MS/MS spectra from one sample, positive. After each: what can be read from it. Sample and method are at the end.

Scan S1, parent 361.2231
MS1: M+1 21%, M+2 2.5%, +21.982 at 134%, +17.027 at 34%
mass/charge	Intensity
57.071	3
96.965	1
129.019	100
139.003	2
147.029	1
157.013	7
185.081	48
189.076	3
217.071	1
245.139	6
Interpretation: Putatively Tributyl citrate (C18H32O7, [M+H]+): CCCCOC(=O)CC(O)(CC(=O)OCCCC)C(=O)OCCCC No standard was run, so an isomer is possible. Class: Carboxylic acids and derivatives. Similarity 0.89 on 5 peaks. RT = 1 s Energy setting: 27.5.
Fragment ions: 57.071 = C4H9+ from *CCCC; 129.019 = C5H5O4+; 157.013 = C6H5O5+; 185.081 = C9H13O4+

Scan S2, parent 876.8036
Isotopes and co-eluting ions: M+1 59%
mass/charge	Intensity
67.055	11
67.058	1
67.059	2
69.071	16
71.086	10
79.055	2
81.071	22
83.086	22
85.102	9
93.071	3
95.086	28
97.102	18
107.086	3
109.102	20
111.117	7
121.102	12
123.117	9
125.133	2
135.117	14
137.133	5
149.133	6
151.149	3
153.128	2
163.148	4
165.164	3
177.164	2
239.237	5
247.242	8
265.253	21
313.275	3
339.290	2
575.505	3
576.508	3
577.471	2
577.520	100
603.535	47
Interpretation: Lipid: TG 52:2 (C55H102O6, [M+NH4]+). RT = 2 s Energy setting: 27.5.
Fragment ions: 67.055 = C5H7+; 69.071 = C5H9+; 71.086 = C5H11+; 81.071 = C6H9+; 83.086 = C6H11+; 85.102 = C6H13+; 95.086 = C7H11+; 97.102 = C7H13+; 109.102 = C8H13+; 111.117 = C8H15+; 137.133 = C10H17+; 149.133 = C11H17+; 239.237 = C16H31O+; 247.242 = C18H31+; 577.520 = C37H69O4+

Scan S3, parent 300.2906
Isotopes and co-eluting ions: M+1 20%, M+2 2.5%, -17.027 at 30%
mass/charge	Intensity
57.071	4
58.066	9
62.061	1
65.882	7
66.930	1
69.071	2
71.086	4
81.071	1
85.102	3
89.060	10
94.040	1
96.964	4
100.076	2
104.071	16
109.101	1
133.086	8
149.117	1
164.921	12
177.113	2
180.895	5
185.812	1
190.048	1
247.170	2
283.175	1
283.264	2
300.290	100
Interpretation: Composition C18H38NO2+; not identified further. RT = 5 s Energy setting: 27.5.
Fragment ions: 57.071 = C4H9+; 58.066 = C3H8N+; 62.061 = C2H8NO+; 69.071 = C5H9+; 71.086 = C5H11+; 81.071 = C6H9+; 85.102 = C6H13+; 100.076 = C5H10NO+; 104.071 = C4H10NO2+; 109.101 = C8H13+; 283.264 = C18H35O2+ (loss of NH3); 300.290 = C18H38NO2+ (precursor)

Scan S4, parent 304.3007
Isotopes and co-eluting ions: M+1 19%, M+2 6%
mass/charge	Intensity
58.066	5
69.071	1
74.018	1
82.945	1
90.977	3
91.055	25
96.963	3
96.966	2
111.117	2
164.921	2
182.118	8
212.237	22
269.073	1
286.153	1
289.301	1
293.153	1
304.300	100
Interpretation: Benzododecinium, CCCCCCCCCCCC[N+](C)(C)Cc1ccccc1 or a close isomer (C21H38N, [M]+). Likely class: Benzene and substituted derivatives. RT = 5 s Energy setting: 27.5.
Possible structures for C21H38N [M]+ (probability): Benzododecinium, CCCCCCCCCCCC[N+](C)(C)Cc1ccccc1, p=0.97; other, p=0.03
Fragment ions: 58.066 = C3H8N+; 69.071 = C5H9+; 91.055 = C7H7+; 111.117 = C8H15+; 212.237 = C14H30N+ (loss of C7H8); 304.300 = C21H38N+ (precursor)

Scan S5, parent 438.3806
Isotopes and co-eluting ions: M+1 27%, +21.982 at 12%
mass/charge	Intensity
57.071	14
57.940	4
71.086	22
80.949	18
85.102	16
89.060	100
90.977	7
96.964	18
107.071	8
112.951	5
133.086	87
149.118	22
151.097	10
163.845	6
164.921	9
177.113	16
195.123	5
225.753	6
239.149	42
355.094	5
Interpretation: Likely formula C23H48O6 ([M+NH4]+, ion C23H52NO6+). Likely class: Organooxygen compounds. RT = 6 s Energy setting: 27.5.
Possible structures for C23H48O6 [M+NH4]+ (probability): 2-[2-[2-[2-(2-tridecoxyethoxy)ethoxy]ethoxy]ethoxy]ethanol, CCCCCCCCCCCCCOCCOCCOCCOCCOCCO, p=0.30; CCCCCCCCCCCC(C)OCCOCCOCCOCCOCCO (in silico), p=0.07; other, p=0.63
Fragment ions: 57.071 = C4H9+; 71.086 = C5H11+; 85.102 = C6H13+; 107.071 = C4H11O3+; 149.118 = C7H17O3+; 151.097 = C6H15O4+; 195.123 = C8H19O5+; 239.149 = C10H23O6+

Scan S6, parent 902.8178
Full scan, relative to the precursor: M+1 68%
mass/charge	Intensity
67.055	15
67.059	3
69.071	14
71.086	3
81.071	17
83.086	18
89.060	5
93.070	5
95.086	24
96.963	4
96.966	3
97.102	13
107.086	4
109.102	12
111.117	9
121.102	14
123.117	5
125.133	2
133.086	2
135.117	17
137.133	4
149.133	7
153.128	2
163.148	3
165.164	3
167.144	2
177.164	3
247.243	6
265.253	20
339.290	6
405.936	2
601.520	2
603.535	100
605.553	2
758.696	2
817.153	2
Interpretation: triacylglycerol; TG 54:3; C57H104O6; [M+NH4]+. RT = 7 s Energy setting: 27.5.
Fragment ions: 67.055 = C5H7+; 69.071 = C5H9+; 81.071 = C6H9+; 83.086 = C6H11+; 93.070 = C7H9+; 95.086 = C7H11+; 97.102 = C7H13+; 107.086 = C8H11+; 109.102 = C8H13+; 111.117 = C8H15+; 149.133 = C11H17+; 247.243 = C18H31+; 265.253 = C18H33O+; 603.535 = C39H71O4+

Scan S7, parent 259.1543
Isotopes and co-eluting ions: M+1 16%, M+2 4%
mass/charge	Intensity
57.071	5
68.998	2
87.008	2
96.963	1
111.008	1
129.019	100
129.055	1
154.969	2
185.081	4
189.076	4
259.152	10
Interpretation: Likely formula C13H22O5 ([M+H]+, ion C13H23O5+). Likely class: Keto acids and derivatives. RT = 8 s Energy setting: 27.5.
Possible structures for C13H22O5 [M+H]+ (probability): bis(2-methylpropyl) 3-oxopentanedioate, CC(C)COC(=O)CC(=O)CC(=O)OCC(C)C, p=0.07; dibutyl 3-oxopentanedioate, CCCCOC(=O)CC(=O)CC(=O)OCCCC, p=0.07; dibutyl 2-acetylpropanedioate, CCCCOC(=O)C(C(C)=O)C(=O)OCCCC, p=0.06; bis(2-methylpropyl) 2-acetylpropanedioate, CC(=O)C(C(=O)OCC(C)C)C(=O)OCC(C)C, p=0.05; other, p=0.75
Fragment ions: 57.071 = C4H9+; 129.019 = C5H5O4+

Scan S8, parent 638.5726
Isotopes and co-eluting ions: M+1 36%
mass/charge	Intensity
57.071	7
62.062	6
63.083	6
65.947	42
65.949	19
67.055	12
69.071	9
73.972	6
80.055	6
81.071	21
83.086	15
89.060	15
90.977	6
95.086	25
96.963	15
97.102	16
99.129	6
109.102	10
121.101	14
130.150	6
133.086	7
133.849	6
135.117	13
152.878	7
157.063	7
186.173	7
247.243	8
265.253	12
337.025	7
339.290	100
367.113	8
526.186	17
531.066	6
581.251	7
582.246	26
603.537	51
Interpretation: Fragments are those of a diacylglycerol. Mass fits DG 18:1_18:1, C39H72O5, as [M+NH4]+. Double-bond positions are not determined. RT = 10 s Energy setting: 27.5.
Fragment ions: 57.071 = C4H9+; 67.055 = C5H7+; 69.071 = C5H9+; 81.071 = C6H9+; 83.086 = C6H11+; 95.086 = C7H11+; 97.102 = C7H13+; 109.102 = C8H13+; 247.243 = C18H31+; 265.253 = C18H33O+; 339.290 = C21H39O3+; 603.537 = C39H71O4+ (loss of H2O + NH3)

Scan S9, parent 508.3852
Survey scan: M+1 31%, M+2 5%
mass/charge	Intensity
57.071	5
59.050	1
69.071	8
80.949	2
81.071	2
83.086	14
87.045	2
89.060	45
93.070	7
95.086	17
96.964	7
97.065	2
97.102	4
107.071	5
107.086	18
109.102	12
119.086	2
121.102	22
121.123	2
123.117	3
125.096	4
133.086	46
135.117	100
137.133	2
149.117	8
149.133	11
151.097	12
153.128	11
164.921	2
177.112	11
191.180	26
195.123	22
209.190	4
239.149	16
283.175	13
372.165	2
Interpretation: Likely formula C26H50O8 ([M+NH4]+, ion C26H54NO8+). RT = 12 s Energy setting: 27.5.
Fragment ions: 57.071 = C4H9+; 69.071 = C5H9+; 83.086 = C6H11+; 89.060 = C4H9O2+; 93.070 = C7H9+; 95.086 = C7H11+; 107.071 = C4H11O3+; 107.086 = C8H11+; 109.102 = C8H13+; 125.096 = C8H13O+; 133.086 = C6H13O3+; 149.117 = C7H17O3+; 149.133 = C11H17+; 151.097 = C6H15O4+; 153.128 = C10H17O+; 177.112 = C8H17O4+; 191.180 = C14H23+; 195.123 = C8H19O5+; 209.190 = C14H25O+; 239.149 = C10H23O6+; 283.175 = C12H27O7+

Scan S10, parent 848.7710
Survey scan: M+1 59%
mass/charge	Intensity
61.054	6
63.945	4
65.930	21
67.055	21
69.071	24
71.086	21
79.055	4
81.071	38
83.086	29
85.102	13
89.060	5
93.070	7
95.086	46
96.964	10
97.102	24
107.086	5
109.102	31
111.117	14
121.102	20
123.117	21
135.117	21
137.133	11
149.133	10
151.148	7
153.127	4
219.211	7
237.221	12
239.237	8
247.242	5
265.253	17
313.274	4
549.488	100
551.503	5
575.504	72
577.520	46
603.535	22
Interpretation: Lipid: TG 50:2 (C53H98O6, [M+NH4]+). Only the total of carbons and double bonds is known. RT = 15 s Energy setting: 27.5.
Fragment ions: 67.055 = C5H7+; 69.071 = C5H9+; 71.086 = C5H11+; 79.055 = C6H7+; 81.071 = C6H9+; 83.086 = C6H11+; 85.102 = C6H13+; 93.070 = C7H9+; 95.086 = C7H11+; 97.102 = C7H13+; 107.086 = C8H11+; 109.102 = C8H13+; 111.117 = C8H15+; 137.133 = C10H17+; 149.133 = C11H17+; 151.148 = C11H19+; 153.127 = C10H17O+; 219.211 = C16H27+; 239.237 = C16H31O+; 247.242 = C18H31+; 313.274 = C19H37O3+; 549.488 = C35H65O4+; 575.504 = C37H67O4+; 577.520 = C37H69O4+

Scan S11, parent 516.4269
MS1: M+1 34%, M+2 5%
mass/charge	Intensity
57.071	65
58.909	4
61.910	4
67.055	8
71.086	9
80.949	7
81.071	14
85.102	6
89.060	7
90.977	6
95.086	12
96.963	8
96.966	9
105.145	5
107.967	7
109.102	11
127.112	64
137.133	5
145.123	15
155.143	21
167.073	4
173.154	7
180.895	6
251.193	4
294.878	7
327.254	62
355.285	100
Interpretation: Likely formula C29H54O6 ([M+NH4]+, ion C29H58NO6+). Likely class: Glycerolipids. RT = 15 s Energy setting: 27.5.
Fragment ions: 57.071 = C4H9+; 67.055 = C5H7+; 71.086 = C5H11+; 81.071 = C6H9+; 85.102 = C6H13+; 95.086 = C7H11+; 109.102 = C8H13+; 127.112 = C8H15O+; 137.133 = C10H17+; 145.123 = C8H17O2+; 155.143 = C10H19O+; 173.154 = C10H21O2+; 327.254 = C19H35O4+; 355.285 = C21H39O4+

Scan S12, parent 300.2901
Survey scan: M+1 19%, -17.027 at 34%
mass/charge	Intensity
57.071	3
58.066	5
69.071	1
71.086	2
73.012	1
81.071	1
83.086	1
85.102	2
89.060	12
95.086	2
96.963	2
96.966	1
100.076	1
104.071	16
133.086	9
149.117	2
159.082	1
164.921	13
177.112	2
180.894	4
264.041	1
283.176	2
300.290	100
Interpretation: Composition C18H38NO2+; not identified further. RT = 15 s Energy setting: 27.5.
Fragment ions: 57.071 = C4H9+; 58.066 = C3H8N+; 69.071 = C5H9+; 71.086 = C5H11+; 81.071 = C6H9+; 83.086 = C6H11+; 85.102 = C6H13+; 95.086 = C7H11+; 100.076 = C5H10NO+; 104.071 = C4H10NO2+; 300.290 = C18H38NO2+ (precursor)

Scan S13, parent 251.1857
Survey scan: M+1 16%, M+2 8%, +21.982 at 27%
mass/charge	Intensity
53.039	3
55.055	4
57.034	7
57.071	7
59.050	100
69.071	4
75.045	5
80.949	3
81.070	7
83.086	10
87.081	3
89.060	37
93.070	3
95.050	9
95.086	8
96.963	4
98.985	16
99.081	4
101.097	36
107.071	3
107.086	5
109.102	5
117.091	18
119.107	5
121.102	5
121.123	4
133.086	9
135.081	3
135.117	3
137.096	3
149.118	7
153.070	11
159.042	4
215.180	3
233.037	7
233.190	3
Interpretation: Likely formula C12H26O5 ([M+H]+, ion C12H27O5+). RT = 17 s Energy setting: 27.5.
Fragment ions: 55.055 = C4H7+; 57.034 = C3H5O+; 57.071 = C4H9+; 59.050 = C3H7O+; 75.045 = C3H7O2+; 81.070 = C6H9+; 83.086 = C6H11+; 89.060 = C4H9O2+; 95.050 = C6H7O+; 95.086 = C7H11+; 101.097 = C6H13O+; 107.086 = C8H11+; 109.102 = C8H13+; 117.091 = C6H13O2+; 119.107 = C6H15O2+; 133.086 = C6H13O3+; 149.118 = C7H17O3+

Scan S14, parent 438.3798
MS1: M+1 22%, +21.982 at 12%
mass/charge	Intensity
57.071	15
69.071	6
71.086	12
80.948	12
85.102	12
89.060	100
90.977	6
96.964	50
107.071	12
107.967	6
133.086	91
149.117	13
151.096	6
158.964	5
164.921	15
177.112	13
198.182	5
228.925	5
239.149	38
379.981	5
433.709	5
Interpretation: Likely formula C23H48O6 ([M+NH4]+, ion C23H52NO6+). Likely class: Organooxygen compounds. RT = 18 s Energy setting: 27.5.
Possible structures for C23H48O6 [M+NH4]+ (probability): 2-[2-[2-[2-(2-tridecoxyethoxy)ethoxy]ethoxy]ethoxy]ethanol, CCCCCCCCCCCCCOCCOCCOCCOCCOCCO, p=0.30; CCCCCCCCCCCC(C)OCCOCCOCCOCCOCCO (in silico), p=0.07; other, p=0.63
Fragment ions: 57.071 = C4H9+; 69.071 = C5H9+; 71.086 = C5H11+; 85.102 = C6H13+; 107.071 = C4H11O3+; 149.117 = C7H17O3+; 151.096 = C6H15O4+; 239.149 = C10H23O6+

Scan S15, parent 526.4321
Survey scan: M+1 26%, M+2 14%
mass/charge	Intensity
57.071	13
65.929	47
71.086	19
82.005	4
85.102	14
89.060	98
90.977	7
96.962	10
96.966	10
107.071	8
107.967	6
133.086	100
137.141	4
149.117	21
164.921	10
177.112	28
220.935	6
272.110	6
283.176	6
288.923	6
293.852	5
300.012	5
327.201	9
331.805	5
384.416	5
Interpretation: Likely formula C27H56O8 ([M+NH4]+, ion C27H60NO8+). Likely class: Organooxygen compounds. RT = 20 s Energy setting: 27.5.
Possible structures for C27H56O8 [M+NH4]+ (probability): CCCCCCCCCCCCCOCCOCCOCCOCCOCCOCCOCCO, p=0.30; CC(C)CCCCCCCCCCOCCOCCOCCOCCOCCOCCOCCO, p=0.07; other, p=0.63
Fragment ions: 57.071 = C4H9+; 71.086 = C5H11+; 85.102 = C6H13+; 107.071 = C4H11O3+; 149.117 = C7H17O3+; 283.176 = C12H27O7+

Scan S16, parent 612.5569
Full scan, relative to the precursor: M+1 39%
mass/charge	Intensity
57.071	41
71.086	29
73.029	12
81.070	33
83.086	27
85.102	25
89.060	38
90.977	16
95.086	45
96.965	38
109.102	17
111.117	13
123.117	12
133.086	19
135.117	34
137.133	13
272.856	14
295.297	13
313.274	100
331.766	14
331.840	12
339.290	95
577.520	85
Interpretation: Fragments are those of a diacylglycerol. Mass fits DG 16:0_18:1, C37H70O5, as [M+NH4]+. Double-bond positions are not determined. RT = 21 s Energy setting: 27.5.
Fragment ions: 57.071 = C4H9+; 71.086 = C5H11+; 73.029 = C3H5O2+; 81.070 = C6H9+; 83.086 = C6H11+; 85.102 = C6H13+; 95.086 = C7H11+; 109.102 = C8H13+; 111.117 = C8H15+; 137.133 = C10H17+; 339.290 = C21H39O3+; 577.520 = C37H69O4+ (loss of H2O + NH3)

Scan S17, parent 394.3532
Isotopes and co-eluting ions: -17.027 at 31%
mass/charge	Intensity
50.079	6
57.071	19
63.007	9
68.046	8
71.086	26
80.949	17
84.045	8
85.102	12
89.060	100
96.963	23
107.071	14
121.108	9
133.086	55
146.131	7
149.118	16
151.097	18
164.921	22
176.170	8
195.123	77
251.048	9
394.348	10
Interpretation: Likely formula C21H44O5 ([M+NH4]+, ion C21H48NO5+). Likely class: Organooxygen compounds. RT = 22 s Energy setting: 27.5.
Possible structures for C21H44O5 [M+NH4]+ (probability): 2-[2-[2-(2-tridecoxyethoxy)ethoxy]ethoxy]ethanol, CCCCCCCCCCCCCOCCOCCOCCOCCO, p=0.30; 2-[2-[2-[2-(11-methyldodecoxy)ethoxy]ethoxy]ethoxy]ethanol, CC(C)CCCCCCCCCCOCCOCCOCCOCCO, p=0.05; other, p=0.65
Fragment ions: 57.071 = C4H9+; 71.086 = C5H11+; 85.102 = C6H13+; 107.071 = C4H11O3+; 149.118 = C7H17O3+; 151.097 = C6H15O4+; 195.123 = C8H19O5+

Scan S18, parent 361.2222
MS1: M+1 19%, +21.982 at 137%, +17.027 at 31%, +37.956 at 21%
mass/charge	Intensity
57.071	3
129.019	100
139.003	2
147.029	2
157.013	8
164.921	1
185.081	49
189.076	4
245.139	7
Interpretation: C18H32O7, seen as [M+H]+. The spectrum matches Tributyl citrate, CCCCOC(=O)CC(O)(CC(=O)OCCCC)C(=O)OCCCC (MSI level 2). Belongs to Organic acids and derivatives > Carboxylic acids and derivatives. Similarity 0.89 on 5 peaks. RT = 22 s Energy setting: 27.5.
Fragment ions: 57.071 = C4H9+ from *CCCC; 129.019 = C5H5O4+; 157.013 = C6H5O5+; 185.081 = C9H13O4+

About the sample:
Organism: Homo sapiens
Instrument: Thermo Q Exactive Orbitrap
Run details: material: adipose tissue; clinical group: healthy; extract: hexane phase (neutral lipids); chromatography: Reversed phase; Thermo Accucore C18 (150 x 2.1mm,2.6um); sample source: Abdominal WAT
Dataset: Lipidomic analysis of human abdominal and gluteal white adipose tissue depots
